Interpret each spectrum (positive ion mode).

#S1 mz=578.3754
strong (>30%): 89.060 [C4H9O2+] 133.086 [C6H13O3+] 578.375 [C25H56NO13+ precursor]
medium (5-30%): 87.044 [C4H7O2+] 177.112 [C8H17O4+] 561.349 [C25H53O13+]
weak (<5%): 131.071 [C6H11O3+]
Annotation: C25H56NO13+; most likely C25H52O13 as [M+NH4]+. No structure assigned. Likely class: Organooxygen compounds. tR 218 s.
Ranked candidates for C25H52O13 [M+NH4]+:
COCCOCCOCCOCCOCCOCCOCCOCCOCCOCCOCCOCCO (30%)
CC(O)COCCOCCOCCOCCOCCOCCOCCOCCOCCOCCOCCO (13%)
OCCCOCCOCCOCCOCCOCCOCCOCCOCCOCCOCCOCCO (in silico) (4%)
something else (53%)

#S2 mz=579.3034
strong (>30%): 150.092 [C9H12NO+] 164.107 [C10H14NO+] 216.123 [C10H18NO4+] 230.139 [C11H20NO4+] 263.176 [C15H23N2O2+] 291.170 [C16H23N2O3+] 293.186 [C16H25N2O3+] 495.261 579.305 [C28H43N4O9+ precursor]
medium (5-30%): 86.097 [C5H12N+] 180.102 [C10H14NO2+] 188.071 [C11H10NO2+] 194.118 [C11H16NO2+] 198.113 [C10H16NO3+] 212.128 [C11H18NO3+] 311.196 [C16H27N2O4+] 525.274 [C28H37N4O6+] 561.291 [C28H41N4O8+]
Annotation: C28H43N4O9+; most likely C28H42N4O9 as [M+H]+. No structure assigned. Likely class: Carboxylic acids and derivatives. tR 220 s.

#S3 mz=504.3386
strong (>30%): 89.060 [C4H9O2+] 133.086 [C6H13O3+] 504.338 [C22H50NO11+ precursor]
medium (5-30%): 87.044 [C4H7O2+] 177.112 [C8H17O4+] 487.312 [C22H47O11+]
weak (<5%): 59.050 [C3H7O+] 131.070 147.101 [C7H15O3+] 191.128
Annotation: C22H50NO11+; most likely C22H46O11 as [M+NH4]+. No structure assigned. Likely class: Organooxygen compounds. tR 221 s.
Ranked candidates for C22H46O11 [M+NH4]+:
CC(O)COC(C)COCCOCCOCCOCCOCCOCCOCCOCCO (in silico) (8%)
COCCOCCOCCOCCOCCOCCOCCOCCOCCOCCOC (8%)
COCCOCCOCCOCCOCCOCCOCCOCCOCCOCCCO (3%)
something else (81%)

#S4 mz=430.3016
strong (>30%): 89.060 [C4H9O2+] 133.086 [C6H13O3+] 413.275 [C19H41O9+]
medium (5-30%): 59.050 [C3H7O+] 87.044 [C4H7O2+] 103.075 [C5H11O2+] 147.102 [C7H15O3+] 177.113 [C8H17O4+] 191.128 [C9H19O4+] 430.302 [C19H44NO9+ precursor]
Annotation: C19H44NO9+; most likely C19H40O9 as [M+NH4]+. No structure assigned. Likely class: Organooxygen compounds. tR 222 s.

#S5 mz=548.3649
strong (>30%): 89.060 [C4H9O2+] 133.086 [C6H13O3+] 548.365 [C24H54NO12+ precursor]
medium (5-30%): 59.050 [C3H7O+] 87.044 [C4H7O2+] 147.102 [C7H15O3+] 177.112 [C8H17O4+] 531.338 [C24H51O12+]
weak (<5%): 103.075 [C5H11O2+] 131.071
Annotation: C24H54NO12+; most likely C24H50O12 as [M+NH4]+. No structure assigned. Likely class: Organooxygen compounds. tR 224 s.
Ranked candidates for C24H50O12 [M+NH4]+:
CCOCCOCCOCCOCCOCCOCCOCCOCCOCCOCCOCCO (in silico) (13%)
something else (87%)

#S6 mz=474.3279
strong (>30%): 89.060 [C4H9O2+] 133.086 [C6H13O3+] 457.301 [C21H45O10+] 474.328 [C21H48NO10+ precursor]
medium (5-30%): 59.050 [C3H7O+] 87.044 [C4H7O2+] 103.075 [C5H11O2+] 147.102 [C7H15O3+] 177.112 [C8H17O4+] 191.128 [C9H19O4+] 399.260 [C18H39O9+]
weak (<5%): 131.070
Annotation: C21H48NO10+; most likely C21H44O10 as [M+NH4]+. No structure assigned. Likely class: Organooxygen compounds. tR 225 s.
Ranked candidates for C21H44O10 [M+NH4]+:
CCOCCOCCOCCOCCOCCOCCOCCOCCOCCOC (12%)
something else (88%)

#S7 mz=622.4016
strong (>30%): 89.060 [C4H9O2+] 133.086 [C6H13O3+]
medium (5-30%): 87.044 [C4H7O2+] 131.071 [C6H11O3+] 177.113 [C8H17O4+] 605.376 [C27H57O14+] 622.402 [C27H60NO14+ precursor]
Annotation: C27H60NO14+; most likely C27H56O14 as [M+NH4]+. No structure assigned. Likely class: Organooxygen compounds. tR 227 s.
Ranked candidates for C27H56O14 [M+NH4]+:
COCCOCCOCCOCCOCCOCCOCCOCCOCCOCCOCCOCCOCCO (30%)
CC(O)COCCOCCOCCOCCOCCOCCOCCOCCOCCOCCOCCOCCO (in silico) (4%)
something else (66%)

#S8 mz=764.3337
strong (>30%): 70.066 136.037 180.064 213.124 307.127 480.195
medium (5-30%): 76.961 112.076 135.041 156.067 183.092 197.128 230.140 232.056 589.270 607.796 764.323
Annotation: Not annotated. tR 231 s.

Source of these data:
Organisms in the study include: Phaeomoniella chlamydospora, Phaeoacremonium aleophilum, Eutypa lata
Mass spectrometer: Q Exactive
Material: fungal culture extract
Project: Fungal Siderophores
Keywords: Wine, Fungus, Siderophore
MassIVE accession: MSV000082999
